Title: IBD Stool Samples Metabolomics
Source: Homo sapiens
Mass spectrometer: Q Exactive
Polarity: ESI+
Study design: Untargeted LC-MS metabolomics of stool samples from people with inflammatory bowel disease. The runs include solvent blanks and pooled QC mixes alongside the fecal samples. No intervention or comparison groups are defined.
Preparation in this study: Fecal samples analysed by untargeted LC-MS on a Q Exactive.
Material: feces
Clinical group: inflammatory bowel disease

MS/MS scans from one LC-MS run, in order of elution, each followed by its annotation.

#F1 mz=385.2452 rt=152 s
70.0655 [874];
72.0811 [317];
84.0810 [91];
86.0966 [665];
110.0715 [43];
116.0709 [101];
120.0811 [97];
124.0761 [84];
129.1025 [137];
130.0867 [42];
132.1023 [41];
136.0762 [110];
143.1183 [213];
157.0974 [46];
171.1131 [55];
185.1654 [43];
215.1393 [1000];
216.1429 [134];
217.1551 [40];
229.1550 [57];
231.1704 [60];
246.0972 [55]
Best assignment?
Ion C18H33N4O5+, likely [M+H]+ of C18H32N4O5; structure open. (p = 0.95).
Peak formulas, by exact mass: m/z 231.1704 C11H23N2O3+; m/z 229.1550 C11H21N2O3+; m/z 217.1551 C10H21N2O3+; m/z 215.1393 C10H19N2O3+; m/z 185.1654 C10H21N2O+; m/z 171.1131 C8H15N2O2+; m/z 157.0974 C7H13N2O2+; m/z 143.1183 C7H15N2O+; m/z 136.0762 C8H10NO+; m/z 132.1023 C6H14NO2+; m/z 130.0867 C6H12NO2+; m/z 129.1025 C6H13N2O+; m/z 124.0761 C7H10NO+; m/z 120.0811 C8H10N+; m/z 116.0709 C5H10NO2+; m/z 110.0715 C5H8N3+; m/z 86.0966 C5H12N+; m/z 84.0810 C5H10N+; m/z 72.0811 C4H10N+; m/z 70.0655 C4H8N+

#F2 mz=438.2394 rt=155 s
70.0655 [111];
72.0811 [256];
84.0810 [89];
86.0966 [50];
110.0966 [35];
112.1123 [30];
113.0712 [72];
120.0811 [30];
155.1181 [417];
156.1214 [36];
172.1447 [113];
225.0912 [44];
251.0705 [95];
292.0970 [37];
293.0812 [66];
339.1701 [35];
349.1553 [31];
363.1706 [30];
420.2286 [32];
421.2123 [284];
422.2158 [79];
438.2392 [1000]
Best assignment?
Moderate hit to Lunarine, O=C1CCC23C=CC(O)=NCCCCNCCCN=C(O)C=Cc4ccc(c2c4)OC3C1; C25H31N3O4 as [M+H]+. The formula is firmer than the structure.
Peak formulas, by exact mass: m/z 438.2392 C25H32N3O4+ precursor; m/z 421.2123 C25H29N2O4+; m/z 420.2286 C25H30N3O3+; m/z 363.1706 C22H23N2O3+; m/z 349.1553 C21H21N2O3+; m/z 339.1701 C20H23N2O3+; m/z 293.0812 C18H13O4+; m/z 292.0970 C18H14NO3+; m/z 251.0705 C16H11O3+; m/z 225.0912 C15H13O2+; m/z 172.1447 C8H18N3O+; m/z 155.1181 C8H15N2O+; m/z 113.0712 C5H9N2O+; m/z 112.1123 C7H14N+; m/z 110.0966 C7H12N+; m/z 84.0810 C5H10N+; m/z 72.0811 C4H10N+; m/z 70.0655 C4H8N+

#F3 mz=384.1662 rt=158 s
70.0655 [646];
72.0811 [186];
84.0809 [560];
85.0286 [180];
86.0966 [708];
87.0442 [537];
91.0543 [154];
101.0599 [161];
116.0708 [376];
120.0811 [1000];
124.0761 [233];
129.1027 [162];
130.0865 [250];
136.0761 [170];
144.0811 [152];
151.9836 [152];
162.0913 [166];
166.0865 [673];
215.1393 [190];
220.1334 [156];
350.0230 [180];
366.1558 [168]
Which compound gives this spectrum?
Precursor ion composition C18H26NO8+; no structure assigned.
Peak formulas, by exact mass: m/z 366.1558 C18H24NO7+; m/z 220.1334 C13H18NO2+; m/z 166.0865 C9H12NO2+; m/z 162.0913 C10H12NO+; m/z 151.9836 C2H2NO7+; m/z 144.0811 C10H10N+; m/z 136.0761 C8H10NO+; m/z 130.0865 C6H12NO2+; m/z 124.0761 C7H10NO+; m/z 120.0811 C8H10N+; m/z 116.0708 C5H10NO2+; m/z 101.0599 C5H9O2+; m/z 91.0543 C7H7+; m/z 87.0442 C4H7O2+; m/z 86.0966 C5H12N+; m/z 85.0286 C4H5O2+; m/z 84.0809 C5H10N+; m/z 72.0811 C4H10N+; m/z 70.0655 C4H8N+

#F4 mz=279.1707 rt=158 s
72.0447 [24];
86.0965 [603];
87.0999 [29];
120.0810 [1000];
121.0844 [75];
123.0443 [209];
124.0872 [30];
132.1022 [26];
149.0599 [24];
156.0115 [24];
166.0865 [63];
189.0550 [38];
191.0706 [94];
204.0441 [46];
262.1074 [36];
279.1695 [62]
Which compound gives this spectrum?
C15H22N2O3, [M+H]+: H-Phe-Leu-OH or an isomer (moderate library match). CC(C)CC(NC(=O)C(N)Cc1ccccc1)C(=O)O Could also be Phenylalanylisoleucine (CCC(C)C(NC(=O)C(N)Cc1ccccc1)C(=O)O).
Peak formulas, by exact mass: m/z 279.1695 C15H23N2O3+ precursor; m/z 132.1022 C6H14NO2+; m/z 120.0810 C8H10N+; m/z 86.0965 C5H12N+

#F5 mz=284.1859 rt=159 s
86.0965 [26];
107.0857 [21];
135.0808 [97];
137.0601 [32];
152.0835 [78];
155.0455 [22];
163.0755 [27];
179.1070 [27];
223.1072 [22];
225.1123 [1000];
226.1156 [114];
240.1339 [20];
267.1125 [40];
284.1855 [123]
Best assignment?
Composition C15H26NO4+; not identified further. (p = 1.00).
Peak formulas, by exact mass: m/z 284.1855 C15H26NO4+ precursor; m/z 225.1123 C12H17O4+; m/z 135.0808 C9H11O+

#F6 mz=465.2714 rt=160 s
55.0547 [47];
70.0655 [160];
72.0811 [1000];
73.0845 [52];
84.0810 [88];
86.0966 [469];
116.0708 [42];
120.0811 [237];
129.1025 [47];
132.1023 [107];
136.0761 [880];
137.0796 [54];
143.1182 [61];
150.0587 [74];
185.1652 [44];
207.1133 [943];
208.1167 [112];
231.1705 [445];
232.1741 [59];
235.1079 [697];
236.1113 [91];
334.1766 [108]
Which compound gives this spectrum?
Ion C23H37N4O6+, likely [M+H]+ of C23H36N4O6; structure open. (p = 0.98).
Peak formulas, by exact mass: m/z 334.1766 C17H24N3O4+; m/z 235.1079 C12H15N2O3+; m/z 231.1705 C11H23N2O3+; m/z 207.1133 C11H15N2O2+; m/z 185.1652 C10H21N2O+; m/z 143.1182 C7H15N2O+; m/z 136.0761 C8H10NO+; m/z 132.1023 C6H14NO2+; m/z 129.1025 C6H13N2O+; m/z 120.0811 C8H10N+; m/z 116.0708 C5H10NO2+; m/z 86.0966 C5H12N+; m/z 84.0810 C5H10N+; m/z 72.0811 C4H10N+; m/z 70.0655 C4H8N+; m/z 55.0547 C4H7+

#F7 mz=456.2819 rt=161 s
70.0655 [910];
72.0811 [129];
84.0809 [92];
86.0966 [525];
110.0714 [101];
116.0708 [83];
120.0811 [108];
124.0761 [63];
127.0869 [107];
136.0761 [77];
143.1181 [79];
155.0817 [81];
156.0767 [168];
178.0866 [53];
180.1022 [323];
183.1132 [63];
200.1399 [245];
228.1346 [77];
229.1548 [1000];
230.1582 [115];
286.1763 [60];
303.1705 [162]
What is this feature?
Ion C21H38N5O6+, likely [M+H]+ of C21H37N5O6; structure open. Likely class: Polypeptides. (p = 0.94).
Peak formulas, by exact mass: m/z 286.1763 C13H24N3O4+; m/z 229.1548 C11H21N2O3+; m/z 228.1346 C10H18N3O3+; m/z 200.1399 C9H18N3O2+; m/z 183.1132 C9H15N2O2+; m/z 180.1022 C10H14NO2+; m/z 178.0866 C10H12NO2+; m/z 156.0767 C6H10N3O2+; m/z 155.0817 C7H11N2O2+; m/z 143.1181 C7H15N2O+; m/z 136.0761 C8H10NO+; m/z 127.0869 C6H11N2O+; m/z 124.0761 C7H10NO+; m/z 120.0811 C8H10N+; m/z 116.0708 C5H10NO2+; m/z 110.0714 C5H8N3+; m/z 86.0966 C5H12N+; m/z 84.0809 C5H10N+; m/z 72.0811 C4H10N+; m/z 70.0655 C4H8N+

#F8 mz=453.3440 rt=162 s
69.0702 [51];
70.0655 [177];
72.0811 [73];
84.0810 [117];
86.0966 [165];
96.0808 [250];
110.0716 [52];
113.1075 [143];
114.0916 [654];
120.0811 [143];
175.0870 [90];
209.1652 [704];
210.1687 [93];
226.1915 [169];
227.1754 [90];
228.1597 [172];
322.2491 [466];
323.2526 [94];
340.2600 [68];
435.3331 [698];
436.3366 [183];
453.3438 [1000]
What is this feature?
Composition C24H45N4O4+; not identified further. (p = 0.99).
Peak formulas, by exact mass: m/z 453.3438 C24H45N4O4+ precursor; m/z 435.3331 C24H43N4O3+; m/z 340.2600 C18H34N3O3+; m/z 322.2491 C18H32N3O2+; m/z 228.1597 C12H22NO3+; m/z 227.1754 C12H23N2O2+; m/z 226.1915 C12H24N3O+; m/z 209.1652 C12H21N2O+; m/z 175.0870 C10H11N2O+; m/z 120.0811 C8H10N+; m/z 114.0916 C6H12NO+; m/z 113.1075 C6H13N2+; m/z 110.0716 C5H8N3+; m/z 96.0808 C6H10N+; m/z 86.0966 C5H12N+; m/z 84.0810 C5H10N+; m/z 72.0811 C4H10N+; m/z 70.0655 C4H8N+; m/z 69.0702 C5H9+

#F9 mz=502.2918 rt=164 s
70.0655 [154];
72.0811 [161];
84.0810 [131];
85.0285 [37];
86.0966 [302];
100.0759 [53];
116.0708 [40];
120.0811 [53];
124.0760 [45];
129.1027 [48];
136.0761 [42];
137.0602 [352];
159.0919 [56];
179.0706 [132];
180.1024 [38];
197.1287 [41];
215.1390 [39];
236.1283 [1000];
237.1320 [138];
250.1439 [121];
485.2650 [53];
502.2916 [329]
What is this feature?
Ion C27H40N3O6+, likely [M+H]+ of C27H39N3O6; structure open. (p = 0.92).
Chance of each structure for C27H39N3O6 [M+H]+: COc1cc(CCC(=O)NCCCCNCCCNC(=O)CCc2ccc(O)c(OC)c2)ccc1O (in silico) 16%; COc1ccc(CCC(=O)NCCCCNCCCNC(=O)CCc2ccc(OC)c(O)c2)cc1O (in silico) 3%; none of these 81%
Peak formulas, by exact mass: m/z 502.2916 C27H40N3O6+ precursor; m/z 485.2650 C27H37N2O6+; m/z 250.1439 C14H20NO3+; m/z 236.1283 C13H18NO3+; m/z 197.1287 C10H17N2O2+; m/z 179.0706 C10H11O3+; m/z 159.0919 C10H11N2+; m/z 137.0602 C8H9O2+; m/z 136.0761 C8H10NO+; m/z 129.1027 C6H13N2O+; m/z 124.0760 C7H10NO+; m/z 120.0811 C8H10N+; m/z 100.0759 C5H10NO+; m/z 86.0966 C5H12N+; m/z 84.0810 C5H10N+; m/z 72.0811 C4H10N+; m/z 70.0655 C4H8N+

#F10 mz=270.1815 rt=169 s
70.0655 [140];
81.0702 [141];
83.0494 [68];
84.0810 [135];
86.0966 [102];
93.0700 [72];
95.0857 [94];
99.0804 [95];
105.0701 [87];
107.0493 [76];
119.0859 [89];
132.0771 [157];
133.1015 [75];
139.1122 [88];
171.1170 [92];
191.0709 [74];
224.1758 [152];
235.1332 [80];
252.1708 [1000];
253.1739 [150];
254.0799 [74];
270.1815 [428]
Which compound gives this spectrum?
Level 4: C13H23N3O3 | [M+H]+.
Peak formulas, by exact mass: m/z 270.1815 C13H24N3O3+ precursor; m/z 252.1708 C13H22N3O2+; m/z 224.1758 C12H22N3O+; m/z 139.1122 C9H15O+; m/z 133.1015 C10H13+; m/z 132.0771 C4H10N3O2+; m/z 119.0859 C9H11+; m/z 107.0493 C7H7O+; m/z 105.0701 C8H9+; m/z 99.0804 C6H11O+; m/z 95.0857 C7H11+; m/z 93.0700 C7H9+; m/z 86.0966 C5H12N+; m/z 84.0810 C5H10N+; m/z 83.0494 C5H7O+; m/z 81.0702 C6H9+; m/z 70.0655 C4H8N+

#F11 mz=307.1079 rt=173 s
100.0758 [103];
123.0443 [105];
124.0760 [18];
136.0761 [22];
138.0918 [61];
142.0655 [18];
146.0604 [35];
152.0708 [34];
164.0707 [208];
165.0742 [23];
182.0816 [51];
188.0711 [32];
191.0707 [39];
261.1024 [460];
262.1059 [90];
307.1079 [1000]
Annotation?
Ion formula probably C18H15N2O3+. (p = 0.59).
Peak formulas, by exact mass: m/z 307.1079 C18H15N2O3+ precursor; m/z 261.1024 C17H13N2O+; m/z 191.0707 C11H11O3+; m/z 188.0711 C11H10NO2+; m/z 164.0707 C9H10NO2+; m/z 152.0708 C8H10NO2+; m/z 146.0604 C9H8NO+; m/z 136.0761 C8H10NO+; m/z 123.0443 C7H7O2+

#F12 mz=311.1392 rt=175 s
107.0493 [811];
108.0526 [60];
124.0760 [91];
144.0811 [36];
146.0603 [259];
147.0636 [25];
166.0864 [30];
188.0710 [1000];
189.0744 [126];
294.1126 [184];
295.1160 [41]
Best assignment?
C18H18N2O3, [M+H]+: O=C(O)C(Cc1c[nH]c2ccccc12)NCc1ccccc1O or an isomer (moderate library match).
Peak formulas, by exact mass: m/z 294.1126 C18H16NO3+; m/z 188.0710 C11H10NO2+; m/z 146.0603 C9H8NO+; m/z 144.0811 C10H10N+; m/z 107.0493 C7H7O+

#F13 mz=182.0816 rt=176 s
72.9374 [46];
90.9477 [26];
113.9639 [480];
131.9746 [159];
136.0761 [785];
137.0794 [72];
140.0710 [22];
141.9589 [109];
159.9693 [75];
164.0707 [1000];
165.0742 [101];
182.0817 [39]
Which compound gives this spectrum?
Ion C9H12NO3+, likely [M+H]+ of C9H11NO3; structure open. (p = 0.90).
Peak formulas, by exact mass: m/z 182.0817 C9H12NO3+ precursor; m/z 164.0707 C9H10NO2+; m/z 136.0761 C8H10NO+

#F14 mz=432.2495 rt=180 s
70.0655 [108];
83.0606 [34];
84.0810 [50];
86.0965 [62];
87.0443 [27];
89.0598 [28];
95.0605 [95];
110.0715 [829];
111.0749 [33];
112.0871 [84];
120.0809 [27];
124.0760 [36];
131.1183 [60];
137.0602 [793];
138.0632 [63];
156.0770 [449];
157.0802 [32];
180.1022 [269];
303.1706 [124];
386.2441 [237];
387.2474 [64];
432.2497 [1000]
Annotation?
Ion formula probably C23H34N3O5+. (p = 0.73).
Chance of each structure for C23H33N3O5 [M+H]+: COc1cc(CCCCCCCCCC(=O)NC(Cc2cnc[nH]2)C(=O)O)ccc1O (in silico) 6%; O=C(CCCCCCCCCCc1ccc(O)c(O)c1)NC(Cc1cnc[nH]1)C(=O)O (in silico) 3%; CCCCCC(CC(=O)CCc1ccc(O)c(OC)c1)n1cnc(CC(N)C(=O)O)c1 (in silico) 3%; none of these 88%
Peak formulas, by exact mass: m/z 432.2497 C23H34N3O5+ precursor; m/z 386.2441 C22H32N3O3+; m/z 303.1706 C17H23N2O3+; m/z 180.1022 C10H14NO2+; m/z 156.0770 C6H10N3O2+; m/z 137.0602 C8H9O2+; m/z 131.1183 C6H15N2O+; m/z 124.0760 C7H10NO+; m/z 112.0871 C5H10N3+; m/z 110.0715 C5H8N3+; m/z 95.0605 C5H7N2+; m/z 86.0965 C5H12N+; m/z 84.0810 C5H10N+; m/z 83.0606 C4H7N2+; m/z 70.0655 C4H8N+

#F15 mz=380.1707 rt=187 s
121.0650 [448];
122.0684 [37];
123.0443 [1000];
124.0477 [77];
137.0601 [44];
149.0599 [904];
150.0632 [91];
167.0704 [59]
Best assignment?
Ion C19H26NO7+, likely [M+NH4]+ of C19H22O7; structure open. (p = 0.97).
Peak formulas, by exact mass: m/z 167.0704 C9H11O3+; m/z 149.0599 C9H9O2+; m/z 137.0601 C8H9O2+; m/z 123.0443 C7H7O2+; m/z 121.0650 C8H9O+

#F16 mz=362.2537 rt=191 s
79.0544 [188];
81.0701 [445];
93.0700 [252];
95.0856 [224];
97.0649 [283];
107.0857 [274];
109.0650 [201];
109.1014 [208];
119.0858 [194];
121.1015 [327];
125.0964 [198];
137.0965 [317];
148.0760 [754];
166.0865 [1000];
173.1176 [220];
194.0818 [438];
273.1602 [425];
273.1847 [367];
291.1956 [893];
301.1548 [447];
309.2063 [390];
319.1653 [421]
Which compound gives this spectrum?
Composition C18H36NO6+; not identified further. (p = 0.99).
Peak formulas, by exact mass: m/z 309.2063 C18H29O4+; m/z 291.1956 C18H27O3+; m/z 273.1847 C18H25O2+; m/z 194.0818 C10H12NO3+; m/z 173.1176 C9H17O3+; m/z 166.0865 C9H12NO2+; m/z 137.0965 C9H13O+; m/z 125.0964 C8H13O+; m/z 121.1015 C9H13+; m/z 119.0858 C9H11+; m/z 109.1014 C8H13+; m/z 109.0650 C7H9O+; m/z 107.0857 C8H11+; m/z 97.0649 C6H9O+; m/z 95.0856 C7H11+; m/z 93.0700 C7H9+; m/z 81.0701 C6H9+; m/z 79.0544 C6H7+

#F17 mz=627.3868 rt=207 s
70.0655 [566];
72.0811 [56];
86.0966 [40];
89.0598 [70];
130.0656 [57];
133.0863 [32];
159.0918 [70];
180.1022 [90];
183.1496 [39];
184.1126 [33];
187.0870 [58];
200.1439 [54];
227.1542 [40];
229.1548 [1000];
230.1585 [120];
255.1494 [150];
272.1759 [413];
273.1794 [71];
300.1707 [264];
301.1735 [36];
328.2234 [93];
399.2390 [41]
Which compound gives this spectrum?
Ion C33H51N6O6+, likely [M+H]+ of C33H50N6O6; structure open. (p = 0.98).
Peak formulas, by exact mass: m/z 399.2390 C22H31N4O3+; m/z 328.2234 C16H30N3O4+; m/z 300.1707 C17H22N3O2+; m/z 272.1759 C16H22N3O+; m/z 255.1494 C16H19N2O+; m/z 229.1548 C11H21N2O3+; m/z 200.1439 C14H18N+; m/z 187.0870 C11H11N2O+; m/z 180.1022 C10H14NO2+; m/z 159.0918 C10H11N2+; m/z 130.0656 C9H8N+; m/z 86.0966 C5H12N+; m/z 72.0811 C4H10N+; m/z 70.0655 C4H8N+

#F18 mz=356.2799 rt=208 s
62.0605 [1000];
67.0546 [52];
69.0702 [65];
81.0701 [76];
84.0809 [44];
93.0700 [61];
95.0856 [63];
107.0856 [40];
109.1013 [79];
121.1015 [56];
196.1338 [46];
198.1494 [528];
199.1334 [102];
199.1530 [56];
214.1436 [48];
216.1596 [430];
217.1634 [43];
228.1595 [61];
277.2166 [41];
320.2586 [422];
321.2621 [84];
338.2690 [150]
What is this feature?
Ion C20H38NO4+, likely [M+H]+ of C20H37NO4; structure open. Likely class: Organonitrogen compounds. (p = 0.90).
Peak formulas, by exact mass: m/z 338.2690 C20H36NO3+; m/z 320.2586 C20H34NO2+; m/z 277.2166 C18H29O2+; m/z 228.1595 C12H22NO3+; m/z 216.1596 C11H22NO3+; m/z 214.1436 C11H20NO3+; m/z 199.1334 C11H19O3+; m/z 198.1494 C11H20NO2+; m/z 196.1338 C11H18NO2+; m/z 121.1015 C9H13+; m/z 109.1013 C8H13+; m/z 107.0856 C8H11+; m/z 95.0856 C7H11+; m/z 93.0700 C7H9+; m/z 84.0809 C5H10N+; m/z 81.0701 C6H9+; m/z 69.0702 C5H9+; m/z 67.0546 C5H7+; m/z 62.0605 C2H8NO+

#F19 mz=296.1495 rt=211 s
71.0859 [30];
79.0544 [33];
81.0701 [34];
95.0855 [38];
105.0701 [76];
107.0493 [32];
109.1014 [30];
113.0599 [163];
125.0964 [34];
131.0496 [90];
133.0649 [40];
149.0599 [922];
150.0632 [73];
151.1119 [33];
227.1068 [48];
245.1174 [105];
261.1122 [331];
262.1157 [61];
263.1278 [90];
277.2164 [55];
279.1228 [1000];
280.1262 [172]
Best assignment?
Ion C15H22NO5+, likely [M+NH4]+ of C15H18O5; structure open. (p = 0.96).
Chance of each structure for C15H18O5 [M+NH4]+: CC(CC(=O)CC(C)c1ccc(C(=O)O)cc1)C(=O)O (in silico) 12%; none of these 88%
Peak formulas, by exact mass: m/z 279.1228 C15H19O5+; m/z 261.1122 C15H17O4+; m/z 149.0599 C9H9O2+; m/z 133.0649 C9H9O+; m/z 131.0496 C9H7O+; m/z 113.0599 C6H9O2+; m/z 105.0701 C8H9+

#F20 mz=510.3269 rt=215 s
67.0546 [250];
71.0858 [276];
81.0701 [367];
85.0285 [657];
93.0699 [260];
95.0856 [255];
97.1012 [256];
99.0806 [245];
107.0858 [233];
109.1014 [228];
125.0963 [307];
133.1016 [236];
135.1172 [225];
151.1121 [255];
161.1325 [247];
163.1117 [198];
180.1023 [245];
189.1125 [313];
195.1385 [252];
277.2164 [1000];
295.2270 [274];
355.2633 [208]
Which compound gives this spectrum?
Composition C24H48NO10+; not identified further. (p = 0.90).
Peak formulas, by exact mass: m/z 277.2164 C18H29O2+; m/z 195.1385 C12H19O2+; m/z 189.1125 C9H17O4+; m/z 180.1023 C10H14NO2+; m/z 163.1117 C11H15O+; m/z 161.1325 C12H17+; m/z 151.1121 C10H15O+; m/z 135.1172 C10H15+; m/z 133.1016 C10H13+; m/z 125.0963 C8H13O+; m/z 109.1014 C8H13+; m/z 107.0858 C8H11+; m/z 99.0806 C6H11O+; m/z 97.1012 C7H13+; m/z 95.0856 C7H11+; m/z 93.0699 C7H9+; m/z 85.0285 C4H5O2+; m/z 81.0701 C6H9+; m/z 71.0858 C5H11+; m/z 67.0546 C5H7+

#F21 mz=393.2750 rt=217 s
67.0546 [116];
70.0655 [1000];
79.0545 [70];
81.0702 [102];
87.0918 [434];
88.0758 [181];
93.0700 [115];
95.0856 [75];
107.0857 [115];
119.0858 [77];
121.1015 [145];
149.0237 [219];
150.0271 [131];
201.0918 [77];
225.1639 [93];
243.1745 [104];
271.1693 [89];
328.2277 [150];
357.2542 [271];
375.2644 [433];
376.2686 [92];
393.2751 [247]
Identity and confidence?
Ion C22H37N2O4+, likely [M+H]+ of C22H36N2O4; structure open. (p = 0.83).
Peak formulas, by exact mass: m/z 393.2751 C22H37N2O4+ precursor; m/z 375.2644 C22H35N2O3+; m/z 357.2542 C22H33N2O2+; m/z 328.2277 C21H30NO2+; m/z 243.1745 C17H23O+; m/z 201.0918 C13H13O2+; m/z 149.0237 C8H5O3+; m/z 121.1015 C9H13+; m/z 119.0858 C9H11+; m/z 107.0857 C8H11+; m/z 95.0856 C7H11+; m/z 93.0700 C7H9+; m/z 88.0758 C4H10NO+; m/z 87.0918 C4H11N2+; m/z 81.0702 C6H9+; m/z 79.0545 C6H7+; m/z 70.0655 C4H8N+; m/z 67.0546 C5H7+

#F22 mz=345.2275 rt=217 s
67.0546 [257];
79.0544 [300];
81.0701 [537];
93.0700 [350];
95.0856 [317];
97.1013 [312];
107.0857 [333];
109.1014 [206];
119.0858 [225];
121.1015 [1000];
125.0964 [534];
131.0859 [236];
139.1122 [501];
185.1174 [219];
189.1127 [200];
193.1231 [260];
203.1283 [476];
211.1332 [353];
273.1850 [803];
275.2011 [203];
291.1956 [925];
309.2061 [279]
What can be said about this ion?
Ion C18H33O6+, likely [M+H]+ of C18H32O6; structure open. (p = 0.98).
Chance of each structure for C18H32O6 [M+H]+: delta14-9-PhytoF, CCC(O)C=CC(O)C1CC(O)C(CCCCCCCC(=O)O)O1 13%; FA 18:2+4O, CCC(O)C1CC(O)C(C=CC(O)CCCCCCCC(=O)O)O1 8%; delta10-13-PhytoF, CCC1OC(C(O)C=CC(O)CCCCCCCC(=O)O)CC1O 6%; delta14-10-PhytoF, CCC(O)C=CC1OC(C(O)CCCCCCCC(=O)O)CC1O 4%; none of these 69%
Peak formulas, by exact mass: m/z 309.2061 C18H29O4+; m/z 291.1956 C18H27O3+; m/z 273.1850 C18H25O2+; m/z 211.1332 C12H19O3+; m/z 203.1283 C10H19O4+; m/z 189.1127 C9H17O4+; m/z 185.1174 C10H17O3+; m/z 139.1122 C9H15O+; m/z 131.0859 C10H11+; m/z 125.0964 C8H13O+; m/z 121.1015 C9H13+; m/z 119.0858 C9H11+; m/z 109.1014 C8H13+; m/z 107.0857 C8H11+; m/z 97.1013 C7H13+; m/z 95.0856 C7H11+; m/z 93.0700 C7H9+; m/z 81.0701 C6H9+; m/z 79.0544 C6H7+; m/z 67.0546 C5H7+

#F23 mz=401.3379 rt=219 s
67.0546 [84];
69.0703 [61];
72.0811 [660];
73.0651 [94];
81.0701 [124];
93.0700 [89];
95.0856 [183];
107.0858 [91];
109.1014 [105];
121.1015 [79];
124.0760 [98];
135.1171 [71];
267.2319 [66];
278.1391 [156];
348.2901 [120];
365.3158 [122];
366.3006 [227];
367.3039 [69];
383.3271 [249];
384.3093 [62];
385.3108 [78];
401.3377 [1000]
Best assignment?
Ion C22H45N2O4+, likely [M+H]+ of C22H44N2O4; structure open. (p = 0.93).
Peak formulas, by exact mass: m/z 401.3377 C22H45N2O4+ precursor; m/z 383.3271 C22H43N2O3+; m/z 366.3006 C22H40NO3+; m/z 365.3158 C22H41N2O2+; m/z 348.2901 C22H38NO2+; m/z 267.2319 C17H31O2+; m/z 135.1171 C10H15+; m/z 124.0760 C7H10NO+; m/z 121.1015 C9H13+; m/z 109.1014 C8H13+; m/z 107.0858 C8H11+; m/z 95.0856 C7H11+; m/z 93.0700 C7H9+; m/z 81.0701 C6H9+; m/z 73.0651 C4H9O+; m/z 72.0811 C4H10N+; m/z 69.0703 C5H9+; m/z 67.0546 C5H7+

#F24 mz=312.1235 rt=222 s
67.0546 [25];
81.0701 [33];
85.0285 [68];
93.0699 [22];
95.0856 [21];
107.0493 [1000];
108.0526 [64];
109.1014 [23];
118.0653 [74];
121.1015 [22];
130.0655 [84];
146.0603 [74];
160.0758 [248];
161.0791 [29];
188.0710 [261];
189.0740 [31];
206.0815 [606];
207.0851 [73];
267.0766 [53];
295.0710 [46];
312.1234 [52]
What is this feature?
Ion C18H18NO4+, likely [M+H]+ of C18H17NO4; structure open. (p = 0.92).
Peak formulas, by exact mass: m/z 312.1234 C18H18NO4+ precursor; m/z 206.0815 C11H12NO3+; m/z 188.0710 C11H10NO2+; m/z 160.0758 C10H10NO+; m/z 146.0603 C9H8NO+; m/z 130.0655 C9H8N+; m/z 118.0653 C8H8N+; m/z 107.0493 C7H7O+; m/z 85.0285 C4H5O2+

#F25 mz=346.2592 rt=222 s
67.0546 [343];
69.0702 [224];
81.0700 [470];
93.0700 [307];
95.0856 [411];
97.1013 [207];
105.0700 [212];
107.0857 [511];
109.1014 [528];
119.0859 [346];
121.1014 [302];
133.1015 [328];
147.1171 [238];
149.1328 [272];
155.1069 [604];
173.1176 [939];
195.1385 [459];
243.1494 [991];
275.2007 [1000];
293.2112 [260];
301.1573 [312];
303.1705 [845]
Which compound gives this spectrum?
Ion C18H36NO5+, likely [M+NH4]+ of C18H32O5; structure open. (p = 0.98).
Peak formulas, by exact mass: m/z 293.2112 C18H29O3+; m/z 275.2007 C18H27O2+; m/z 173.1176 C9H17O3+; m/z 155.1069 C9H15O2+; m/z 149.1328 C11H17+; m/z 147.1171 C11H15+; m/z 133.1015 C10H13+; m/z 121.1014 C9H13+; m/z 119.0859 C9H11+; m/z 109.1014 C8H13+; m/z 107.0857 C8H11+; m/z 105.0700 C8H9+; m/z 97.1013 C7H13+; m/z 95.0856 C7H11+; m/z 93.0700 C7H9+; m/z 81.0700 C6H9+; m/z 69.0702 C5H9+; m/z 67.0546 C5H7+
